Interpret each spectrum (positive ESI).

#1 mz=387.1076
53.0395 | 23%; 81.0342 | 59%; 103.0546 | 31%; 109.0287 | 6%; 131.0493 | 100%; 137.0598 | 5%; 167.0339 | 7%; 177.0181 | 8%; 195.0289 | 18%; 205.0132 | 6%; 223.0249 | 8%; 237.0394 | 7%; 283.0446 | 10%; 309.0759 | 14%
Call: Ion C20H19O8+, likely [M+H]+ of C20H18O8; structure open. Energy setting: 27.5.
Fragment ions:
- 53.0395: C4H5+
- 81.0342: C5H5O+
- 103.0546: C8H7+
- 109.0287: C6H5O2+
- 131.0493: C9H7O+
- 137.0598: C8H9O2+
- 167.0339: C8H7O4+
- 177.0181: C9H5O4+
- 195.0289: C9H7O5+
- 223.0249: C10H7O6+
- 237.0394: C11H9O6+
- 283.0446: C12H11O8+
- 309.0759: C18H13O5+ loss of C2H6O3

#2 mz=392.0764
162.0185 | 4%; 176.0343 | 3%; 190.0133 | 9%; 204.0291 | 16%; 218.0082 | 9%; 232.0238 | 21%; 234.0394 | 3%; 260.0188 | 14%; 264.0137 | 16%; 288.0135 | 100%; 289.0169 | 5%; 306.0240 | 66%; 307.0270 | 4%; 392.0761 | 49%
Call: Not annotated. Energy setting: 27.5.

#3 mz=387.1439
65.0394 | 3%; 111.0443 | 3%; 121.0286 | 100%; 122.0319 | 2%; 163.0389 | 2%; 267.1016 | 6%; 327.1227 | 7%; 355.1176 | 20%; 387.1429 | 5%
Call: Ion formula probably C21H23O7+. Energy setting: 27.5.
Fragment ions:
- 121.0286: C7H5O2+
- 267.1016: C17H15O3+
- 327.1227: C19H19O5+ loss of C2H4O2
- 355.1176: C20H19O6+ loss of CH4O
- 387.1429: C21H23O7+ precursor

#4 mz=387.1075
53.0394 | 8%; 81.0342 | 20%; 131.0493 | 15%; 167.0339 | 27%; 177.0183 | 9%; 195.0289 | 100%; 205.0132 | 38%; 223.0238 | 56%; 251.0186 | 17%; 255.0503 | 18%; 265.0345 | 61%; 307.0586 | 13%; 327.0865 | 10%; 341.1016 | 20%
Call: Ion C20H19O8+, likely [M+H]+ of C20H18O8; structure open. Energy setting: 27.5.
Fragment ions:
- 53.0394: C4H5+
- 81.0342: C5H5O+
- 131.0493: C9H7O+
- 167.0339: C8H7O4+
- 177.0183: C9H5O4+
- 195.0289: C9H7O5+
- 223.0238: C10H7O6+
- 251.0186: C11H7O7+
- 255.0503: C11H11O7+
- 265.0345: C12H9O7+
- 327.0865: C18H15O6+ loss of C2H4O2
- 341.1016: C19H17O6+ loss of CH2O2

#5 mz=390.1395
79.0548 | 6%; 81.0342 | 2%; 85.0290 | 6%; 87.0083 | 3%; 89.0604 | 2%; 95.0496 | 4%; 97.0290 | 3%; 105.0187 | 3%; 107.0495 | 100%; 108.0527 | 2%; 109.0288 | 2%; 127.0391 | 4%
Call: Ion C16H24NO10+, likely [M+NH4]+ of C16H20O10; structure open. Energy setting: 27.5.
Chance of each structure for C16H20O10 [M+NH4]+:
- O=C(O)CC(=O)OCC1OC(Oc2ccccc2CO)C(O)C(O)C1O (in silico): 0.15
- other: 0.85
Fragment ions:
- 79.0548: C6H7+
- 85.0290: C4H5O2+
- 107.0495: C7H7O+

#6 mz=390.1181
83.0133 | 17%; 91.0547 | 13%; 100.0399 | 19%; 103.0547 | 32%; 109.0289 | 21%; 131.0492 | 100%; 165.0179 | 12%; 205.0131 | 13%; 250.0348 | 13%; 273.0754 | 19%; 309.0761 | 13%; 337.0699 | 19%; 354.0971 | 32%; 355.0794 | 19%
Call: Ion formula probably C19H20NO8+. Energy setting: 27.5.
Fragment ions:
- 83.0133: C4H3O2+
- 91.0547: C7H7+
- 100.0399: C4H6NO2+
- 103.0547: C8H7+
- 109.0289: C6H5O2+
- 131.0492: C9H7O+
- 165.0179: C8H5O4+
- 250.0348: C11H8NO6+
- 273.0754: C15H13O5+
- 309.0761: C18H13O5+ loss of CH7NO3
- 354.0971: C19H16NO6+ loss of 2 H2O

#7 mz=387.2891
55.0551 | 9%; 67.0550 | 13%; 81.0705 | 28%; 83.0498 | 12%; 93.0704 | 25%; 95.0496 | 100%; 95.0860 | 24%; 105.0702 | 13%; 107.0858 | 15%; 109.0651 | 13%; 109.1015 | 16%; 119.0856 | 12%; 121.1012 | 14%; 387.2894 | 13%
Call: Level 4: C25H38O3 | [M+H]+. Energy setting: 27.5.
Fragment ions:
- 55.0551: C4H7+
- 67.0550: C5H7+
- 81.0705: C6H9+
- 83.0498: C5H7O+
- 93.0704: C7H9+
- 95.0496: C6H7O+
- 95.0860: C7H11+
- 105.0702: C8H9+
- 107.0858: C8H11+
- 109.0651: C7H9O+
- 109.1015: C8H13+
- 119.0856: C9H11+
- 121.1012: C9H13+
- 387.2894: C25H39O3+ precursor

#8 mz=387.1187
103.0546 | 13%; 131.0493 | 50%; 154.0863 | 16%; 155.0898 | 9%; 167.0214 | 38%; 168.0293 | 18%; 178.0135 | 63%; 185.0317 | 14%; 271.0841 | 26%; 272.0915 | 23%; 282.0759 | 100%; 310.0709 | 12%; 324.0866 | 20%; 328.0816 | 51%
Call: Ion formula probably C19H19N2O7+. Energy setting: 27.5.
Fragment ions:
- 103.0546: C8H7+
- 131.0493: C9H7O+
- 154.0863: C8H12NO2+
- 167.0214: C7H5NO4+•
- 168.0293: C7H6NO4+
- 185.0317: C7H7NO5+•
- 271.0841: C15H13NO4+•
- 272.0915: C15H14NO4+
- 282.0759: C16H12NO4+
- 310.0709: C17H12NO5+ loss of C2H7NO2
- 324.0866: C18H14NO5+ loss of CH5NO2
- 328.0816: C17H14NO6+ loss of C2H5NO

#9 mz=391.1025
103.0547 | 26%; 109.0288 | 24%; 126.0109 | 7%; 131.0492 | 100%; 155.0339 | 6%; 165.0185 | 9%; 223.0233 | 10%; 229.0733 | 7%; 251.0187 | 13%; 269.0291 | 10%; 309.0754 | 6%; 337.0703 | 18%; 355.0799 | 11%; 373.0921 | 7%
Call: Ion C19H19O9+, likely [M+H]+ of C19H18O9; structure open. Energy setting: 27.5.
Fragment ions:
- 103.0547: C8H7+
- 109.0288: C6H5O2+
- 131.0492: C9H7O+
- 155.0339: C7H7O4+
- 165.0185: C8H5O4+
- 223.0233: C10H7O6+
- 251.0187: C11H7O7+
- 269.0291: C11H9O8+
- 309.0754: C18H13O5+ loss of CH6O4
- 337.0703: C19H13O6+ loss of 3 H2O
- 373.0921: C19H17O8+ loss of H2O

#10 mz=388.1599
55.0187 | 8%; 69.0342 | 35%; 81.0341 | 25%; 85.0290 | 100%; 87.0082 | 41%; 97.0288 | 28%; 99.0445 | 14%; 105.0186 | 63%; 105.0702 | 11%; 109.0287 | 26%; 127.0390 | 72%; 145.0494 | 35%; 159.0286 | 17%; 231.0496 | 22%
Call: Ion C17H26NO9+, likely [M+NH4]+ of C17H22O9; structure open. Likely class: Organooxygen compounds. Energy setting: 27.5.
Chance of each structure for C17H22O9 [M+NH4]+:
- O=C(O)CC(=O)OCC1OC(OCCc2ccccc2)C(O)C(O)C1O (in silico): 0.15
- other: 0.85
Fragment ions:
- 55.0187: C3H3O+
- 69.0342: C4H5O+
- 81.0341: C5H5O+
- 85.0290: C4H5O2+
- 87.0082: C3H3O3+
- 97.0288: C5H5O2+
- 99.0445: C5H7O2+
- 105.0186: C3H5O4+
- 105.0702: C8H9+
- 109.0287: C6H5O2+
- 127.0390: C6H7O3+
- 145.0494: C6H9O4+
- 159.0286: C6H7O5+
- 231.0496: C9H11O7+

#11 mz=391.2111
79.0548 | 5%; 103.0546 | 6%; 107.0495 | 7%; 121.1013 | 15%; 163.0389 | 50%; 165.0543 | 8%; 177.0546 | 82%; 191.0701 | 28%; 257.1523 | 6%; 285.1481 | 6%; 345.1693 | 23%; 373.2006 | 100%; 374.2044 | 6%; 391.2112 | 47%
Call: Ion formula C22H31O6+; adduct and structure open. Energy setting: 27.5.
Fragment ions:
- 79.0548: C6H7+
- 103.0546: C8H7+
- 107.0495: C7H7O+
- 121.1013: C9H13+
- 163.0389: C9H7O3+
- 165.0543: C9H9O3+
- 177.0546: C10H9O3+
- 191.0701: C11H11O3+
- 285.1481: C18H21O3+
- 345.1693: C20H25O5+ loss of C2H6O
- 373.2006: C22H29O5+ loss of H2O
- 391.2112: C22H31O6+ precursor

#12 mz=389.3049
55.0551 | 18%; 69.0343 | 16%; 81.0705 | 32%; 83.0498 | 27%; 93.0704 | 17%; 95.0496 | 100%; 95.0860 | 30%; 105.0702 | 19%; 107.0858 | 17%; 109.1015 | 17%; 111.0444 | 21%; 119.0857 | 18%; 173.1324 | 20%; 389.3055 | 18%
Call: Ion formula C25H41O3+; adduct and structure open. Energy setting: 27.5.
Fragment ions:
- 55.0551: C4H7+
- 69.0343: C4H5O+
- 81.0705: C6H9+
- 83.0498: C5H7O+
- 93.0704: C7H9+
- 95.0496: C6H7O+
- 95.0860: C7H11+
- 105.0702: C8H9+
- 107.0858: C8H11+
- 109.1015: C8H13+
- 111.0444: C6H7O2+
- 119.0857: C9H11+
- 173.1324: C13H17+
- 389.3055: C25H41O3+ precursor

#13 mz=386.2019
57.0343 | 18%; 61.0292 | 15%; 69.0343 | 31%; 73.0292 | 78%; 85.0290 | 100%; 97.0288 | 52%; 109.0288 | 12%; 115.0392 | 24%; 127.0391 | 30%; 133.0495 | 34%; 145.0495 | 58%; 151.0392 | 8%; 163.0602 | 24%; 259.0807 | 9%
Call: Ion C15H32NO10+, likely [M+NH4]+ of C15H28O10; structure open. Energy setting: 27.5.
Fragment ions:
- 57.0343: C3H5O+
- 61.0292: C2H5O2+
- 69.0343: C4H5O+
- 73.0292: C3H5O2+
- 85.0290: C4H5O2+
- 97.0288: C5H5O2+
- 109.0288: C6H5O2+
- 115.0392: C5H7O3+
- 127.0391: C6H7O3+
- 133.0495: C5H9O4+
- 145.0495: C6H9O4+
- 151.0392: C8H7O3+
- 163.0602: C6H11O5+

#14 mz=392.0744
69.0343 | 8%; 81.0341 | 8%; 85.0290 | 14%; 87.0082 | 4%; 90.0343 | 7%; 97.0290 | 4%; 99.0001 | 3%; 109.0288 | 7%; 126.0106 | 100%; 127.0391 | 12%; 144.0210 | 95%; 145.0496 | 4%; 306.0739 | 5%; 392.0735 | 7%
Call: Ion C15H19ClNO9+, likely [M+H]+ of C15H18ClNO9; structure open. Energy setting: 27.5.
Chance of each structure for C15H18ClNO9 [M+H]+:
- O=C(O)CC(=O)OCC1OC(OCc2ccc(Cl)nc2)C(O)C(O)C1O (in silico): 0.22
- other: 0.78
Fragment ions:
- 69.0343: C4H5O+
- 81.0341: C5H5O+
- 85.0290: C4H5O2+
- 90.0343: C6H4N+
- 97.0290: C5H5O2+
- 109.0288: C6H5O2+
- 126.0106: C6H5ClN+
- 127.0391: C6H7O3+
- 144.0210: C6H7ClNO+
- 306.0739: C12H17ClNO6+ loss of C3H2O3
- 392.0735: C15H19ClNO9+ precursor

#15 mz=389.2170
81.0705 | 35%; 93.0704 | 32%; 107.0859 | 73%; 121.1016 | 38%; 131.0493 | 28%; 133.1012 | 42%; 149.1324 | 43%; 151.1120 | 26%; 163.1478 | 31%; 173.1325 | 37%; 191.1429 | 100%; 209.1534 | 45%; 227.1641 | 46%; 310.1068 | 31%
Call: Ion C19H33O8+, likely [M+H]+ of C19H32O8; structure open. Likely class: Fatty Acyls. Energy setting: 27.5.
Fragment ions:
- 81.0705: C6H9+
- 93.0704: C7H9+
- 107.0859: C8H11+
- 121.1016: C9H13+
- 131.0493: C9H7O+
- 133.1012: C10H13+
- 149.1324: C11H17+
- 151.1120: C10H15O+
- 163.1478: C12H19+
- 173.1325: C13H17+
- 191.1429: C13H19O+
- 209.1534: C13H21O2+
- 227.1641: C13H23O3+

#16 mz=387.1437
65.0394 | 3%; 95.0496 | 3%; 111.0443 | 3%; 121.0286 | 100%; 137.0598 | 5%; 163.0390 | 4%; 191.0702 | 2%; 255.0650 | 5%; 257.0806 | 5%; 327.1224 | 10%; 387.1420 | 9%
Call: Ion formula probably C21H23O7+. Energy setting: 27.5.
Fragment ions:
- 121.0286: C7H5O2+
- 137.0598: C8H9O2+
- 163.0390: C9H7O3+
- 255.0650: C15H11O4+
- 257.0806: C15H13O4+
- 327.1224: C19H19O5+ loss of C2H4O2
- 387.1420: C21H23O7+ precursor

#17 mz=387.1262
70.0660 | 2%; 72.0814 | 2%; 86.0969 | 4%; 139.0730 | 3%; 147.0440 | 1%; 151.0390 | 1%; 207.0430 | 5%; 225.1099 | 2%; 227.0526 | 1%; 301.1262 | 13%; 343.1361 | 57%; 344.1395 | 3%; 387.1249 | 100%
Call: Ion C15H24NaO10+, likely [M+Na]+ of C15H24O10; structure open. Energy setting: 27.5.
Fragment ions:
- 139.0730: C6H12NaO2+
- 301.1262: C12H22NaO7+ loss of C3H2O3
- 343.1361: C14H24NaO8+ loss of CO2
- 387.1249: C15H24NaO10+ precursor

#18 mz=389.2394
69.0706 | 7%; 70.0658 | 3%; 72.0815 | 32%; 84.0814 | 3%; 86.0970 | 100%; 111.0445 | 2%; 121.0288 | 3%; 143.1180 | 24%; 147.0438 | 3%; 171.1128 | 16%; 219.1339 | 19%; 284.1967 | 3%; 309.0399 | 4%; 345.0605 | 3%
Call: Ion C17H33N4O6+, likely [M+H]+ of C17H32N4O6; structure open. Likely class: Polypeptides. Energy setting: 27.5.
Fragment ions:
- 69.0706: C5H9+
- 72.0815: C4H10N+
- 86.0970: C5H12N+
- 143.1180: C7H15N2O+
- 171.1128: C8H15N2O2+
- 219.1339: C9H19N2O4+

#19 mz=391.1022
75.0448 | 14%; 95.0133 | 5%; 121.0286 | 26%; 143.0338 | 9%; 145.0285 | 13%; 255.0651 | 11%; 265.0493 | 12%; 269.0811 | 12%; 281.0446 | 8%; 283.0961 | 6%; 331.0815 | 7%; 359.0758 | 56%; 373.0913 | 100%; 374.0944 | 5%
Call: Ion formula C19H19O9+; adduct and structure open. Energy setting: 27.5.
Fragment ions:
- 75.0448: C3H7O2+
- 95.0133: C5H3O2+
- 121.0286: C7H5O2+
- 143.0338: C6H7O4+
- 145.0285: C9H5O2+
- 255.0651: C15H11O4+
- 265.0493: C16H9O4+
- 269.0811: C16H13O4+
- 281.0446: C16H9O5+
- 283.0961: C17H15O4+
- 331.0815: C17H15O7+ loss of C2H4O2
- 359.0758: C18H15O8+ loss of CH4O
- 373.0913: C19H17O8+ loss of H2O

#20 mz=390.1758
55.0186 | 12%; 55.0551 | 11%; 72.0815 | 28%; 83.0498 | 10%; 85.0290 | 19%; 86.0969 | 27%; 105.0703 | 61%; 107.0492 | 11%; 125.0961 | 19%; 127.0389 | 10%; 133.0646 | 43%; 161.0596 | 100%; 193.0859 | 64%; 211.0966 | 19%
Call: Ion formula C17H28NO9+; adduct and structure open. Energy setting: 27.5.
Fragment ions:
- 55.0186: C3H3O+
- 55.0551: C4H7+
- 83.0498: C5H7O+
- 85.0290: C4H5O2+
- 105.0703: C8H9+
- 107.0492: C7H7O+
- 125.0961: C8H13O+
- 127.0389: C6H7O3+
- 133.0646: C9H9O+
- 161.0596: C10H9O2+
- 193.0859: C11H13O3+
- 211.0966: C11H15O4+

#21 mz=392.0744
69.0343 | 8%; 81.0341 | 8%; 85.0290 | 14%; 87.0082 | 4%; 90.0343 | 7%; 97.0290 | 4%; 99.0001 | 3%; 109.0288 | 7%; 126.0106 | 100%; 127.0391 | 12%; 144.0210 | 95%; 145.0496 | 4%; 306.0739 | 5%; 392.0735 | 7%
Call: Ion C15H19ClNO9+, likely [M+H]+ of C15H18ClNO9; structure open. Energy setting: 27.5.
Chance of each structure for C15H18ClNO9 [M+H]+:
- O=C(O)CC(=O)OCC1OC(OCc2ccc(Cl)nc2)C(O)C(O)C1O (in silico): 0.22
- other: 0.78
Fragment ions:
- 69.0343: C4H5O+
- 81.0341: C5H5O+
- 85.0290: C4H5O2+
- 90.0343: C6H4N+
- 97.0290: C5H5O2+
- 109.0288: C6H5O2+
- 126.0106: C6H5ClN+
- 127.0391: C6H7O3+
- 144.0210: C6H7ClNO+
- 306.0739: C12H17ClNO6+ loss of C3H2O3
- 392.0735: C15H19ClNO9+ precursor

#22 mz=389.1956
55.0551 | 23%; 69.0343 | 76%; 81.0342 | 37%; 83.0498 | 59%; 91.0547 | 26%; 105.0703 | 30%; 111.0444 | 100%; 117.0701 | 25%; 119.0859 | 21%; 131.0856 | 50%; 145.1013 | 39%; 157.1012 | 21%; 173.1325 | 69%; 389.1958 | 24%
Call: Ion formula C22H29O6+; adduct and structure open. Energy setting: 27.5.
Fragment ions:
- 55.0551: C4H7+
- 69.0343: C4H5O+
- 81.0342: C5H5O+
- 83.0498: C5H7O+
- 91.0547: C7H7+
- 105.0703: C8H9+
- 111.0444: C6H7O2+
- 117.0701: C9H9+
- 119.0859: C9H11+
- 131.0856: C10H11+
- 145.1013: C11H13+
- 157.1012: C12H13+
- 173.1325: C13H17+
- 389.1958: C22H29O6+ precursor

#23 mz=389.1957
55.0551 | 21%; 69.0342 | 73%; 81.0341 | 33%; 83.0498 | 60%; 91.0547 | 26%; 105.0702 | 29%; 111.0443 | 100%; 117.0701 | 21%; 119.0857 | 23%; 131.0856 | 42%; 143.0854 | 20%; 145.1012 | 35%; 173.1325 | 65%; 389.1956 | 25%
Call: Ion formula C22H29O6+; adduct and structure open. Energy setting: 27.5.
Fragment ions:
- 55.0551: C4H7+
- 69.0342: C4H5O+
- 81.0341: C5H5O+
- 83.0498: C5H7O+
- 91.0547: C7H7+
- 105.0702: C8H9+
- 111.0443: C6H7O2+
- 117.0701: C9H9+
- 119.0857: C9H11+
- 131.0856: C10H11+
- 143.0854: C11H11+
- 145.1012: C11H13+
- 173.1325: C13H17+
- 389.1956: C22H29O6+ precursor

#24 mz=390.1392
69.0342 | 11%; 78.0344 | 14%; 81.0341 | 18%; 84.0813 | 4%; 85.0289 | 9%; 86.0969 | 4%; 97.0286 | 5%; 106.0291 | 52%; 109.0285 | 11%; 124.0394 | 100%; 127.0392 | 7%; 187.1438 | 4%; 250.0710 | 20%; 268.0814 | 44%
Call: Ion C16H24NO10+, likely [M+H]+ of C16H23NO10; structure open. Energy setting: 27.5.
Chance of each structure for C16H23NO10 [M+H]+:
- O=C(OCC1OC(OCC(O)C(O)CO)C(O)C(O)C1O)c1cccnc1 (in silico): 0.22
- other: 0.78
Fragment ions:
- 69.0342: C4H5O+
- 78.0344: C5H4N+
- 81.0341: C5H5O+
- 85.0289: C4H5O2+
- 86.0969: C5H12N+
- 97.0286: C5H5O2+
- 106.0291: C6H4NO+
- 109.0285: C6H5O2+
- 124.0394: C6H6NO2+
- 127.0392: C6H7O3+
- 268.0814: C12H14NO6+

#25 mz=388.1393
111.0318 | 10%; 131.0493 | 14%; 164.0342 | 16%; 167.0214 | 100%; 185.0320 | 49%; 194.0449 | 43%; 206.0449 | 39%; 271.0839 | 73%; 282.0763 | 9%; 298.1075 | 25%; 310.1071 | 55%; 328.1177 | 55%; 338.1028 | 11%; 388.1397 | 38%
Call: Ion formula probably C20H22NO7+. Energy setting: 27.5.
Fragment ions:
- 111.0318: C5H5NO2+•
- 131.0493: C9H7O+
- 164.0342: C8H6NO3+
- 167.0214: C7H5NO4+•
- 185.0320: C7H7NO5+•
- 194.0449: C9H8NO4+
- 206.0449: C10H8NO4+
- 271.0839: C15H13NO4+•
- 282.0763: C16H12NO4+
- 298.1075: C17H16NO4+ loss of C3H6O3
- 310.1071: C18H16NO4+ loss of C2H6O3
- 328.1177: C18H18NO5+ loss of C2H4O2
- 338.1028: C19H16NO5+ loss of CH6O2
- 388.1397: C20H22NO7+ precursor

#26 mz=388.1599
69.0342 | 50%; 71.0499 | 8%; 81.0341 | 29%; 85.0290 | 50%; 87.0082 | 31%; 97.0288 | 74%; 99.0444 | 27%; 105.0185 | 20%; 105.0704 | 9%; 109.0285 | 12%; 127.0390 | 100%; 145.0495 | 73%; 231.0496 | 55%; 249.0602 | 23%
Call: Ion C17H26NO9+, likely [M+NH4]+ of C17H22O9; structure open. Likely class: Organooxygen compounds. Energy setting: 27.5.
Chance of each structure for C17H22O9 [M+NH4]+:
- O=C(O)CC(=O)OCC1OC(OCCc2ccccc2)C(O)C(O)C1O (in silico): 0.19
- other: 0.81
Fragment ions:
- 69.0342: C4H5O+
- 71.0499: C4H7O+
- 81.0341: C5H5O+
- 85.0290: C4H5O2+
- 87.0082: C3H3O3+
- 97.0288: C5H5O2+
- 99.0444: C5H7O2+
- 105.0185: C3H5O4+
- 105.0704: C8H9+
- 109.0285: C6H5O2+
- 127.0390: C6H7O3+
- 145.0495: C6H9O4+
- 231.0496: C9H11O7+
- 249.0602: C9H13O8+

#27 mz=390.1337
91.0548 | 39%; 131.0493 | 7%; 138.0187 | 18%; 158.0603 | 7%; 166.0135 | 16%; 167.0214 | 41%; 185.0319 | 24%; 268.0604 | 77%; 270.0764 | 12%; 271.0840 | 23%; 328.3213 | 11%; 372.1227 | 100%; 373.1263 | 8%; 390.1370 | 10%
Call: Ion formula probably C23H20NO5+. Energy setting: 27.5.
Fragment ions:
- 91.0548: C7H7+
- 131.0493: C9H7O+
- 138.0187: C6H4NO3+
- 158.0603: C10H8NO+
- 166.0135: C7H4NO4+
- 167.0214: C7H5NO4+•
- 185.0319: C7H7NO5+•
- 268.0604: C15H10NO4+
- 270.0764: C15H12NO4+
- 271.0840: C15H13NO4+•
- 372.1227: C23H18NO4+ loss of H2O
- 390.1370: C23H20NO5+ precursor

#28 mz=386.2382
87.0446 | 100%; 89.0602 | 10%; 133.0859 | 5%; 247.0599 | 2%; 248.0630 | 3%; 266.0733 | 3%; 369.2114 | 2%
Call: Ion C16H36NO9+, likely [M+NH4]+ of C16H32O9; structure open. Energy setting: 27.5.
Chance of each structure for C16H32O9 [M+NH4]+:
- CC(=O)OCCOCCOCCOCCOCCOCCOCCO (in silico): 0.07
- COC(=O)CCOCCOCCOCCOCCOCCOCCO: 0.03
- other: 0.90
Fragment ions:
- 87.0446: C4H7O2+
- 89.0602: C4H9O2+
- 133.0859: C6H13O3+

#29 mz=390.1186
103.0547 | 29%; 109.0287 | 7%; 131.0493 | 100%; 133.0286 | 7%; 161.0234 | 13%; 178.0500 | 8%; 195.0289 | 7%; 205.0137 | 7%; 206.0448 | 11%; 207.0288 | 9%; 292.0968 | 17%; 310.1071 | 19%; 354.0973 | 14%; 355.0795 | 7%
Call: Ion formula probably C19H20NO8+. Energy setting: 27.5.
Fragment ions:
- 103.0547: C8H7+
- 109.0287: C6H5O2+
- 131.0493: C9H7O+
- 133.0286: C8H5O2+
- 161.0234: C9H5O3+
- 178.0500: C9H8NO3+
- 195.0289: C9H7O5+
- 206.0448: C10H8NO4+
- 207.0288: C10H7O5+
- 292.0968: C18H14NO3+ loss of CH6O5
- 310.1071: C18H16NO4+ loss of CH4O4
- 354.0973: C19H16NO6+ loss of 2 H2O

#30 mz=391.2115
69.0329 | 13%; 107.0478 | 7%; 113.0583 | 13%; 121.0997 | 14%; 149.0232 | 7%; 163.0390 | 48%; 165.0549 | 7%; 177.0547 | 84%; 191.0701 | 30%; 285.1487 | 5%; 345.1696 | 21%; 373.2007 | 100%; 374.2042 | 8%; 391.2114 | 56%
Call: Ion formula C22H31O6+; adduct and structure open. Energy setting: 27.5.
Fragment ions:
- 69.0329: C4H5O+
- 149.0232: C8H5O3+
- 163.0390: C9H7O3+
- 165.0549: C9H9O3+
- 177.0547: C10H9O3+
- 191.0701: C11H11O3+
- 285.1487: C18H21O3+
- 345.1696: C20H25O5+ loss of C2H6O
- 373.2007: C22H29O5+ loss of H2O
- 391.2114: C22H31O6+ precursor

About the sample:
Organism listed for the study: Scutellaria barbata
Instrument: Q Exactive
Project: Reference metabolome of Scutellaria barbata, several tissues, redundant spectra removed
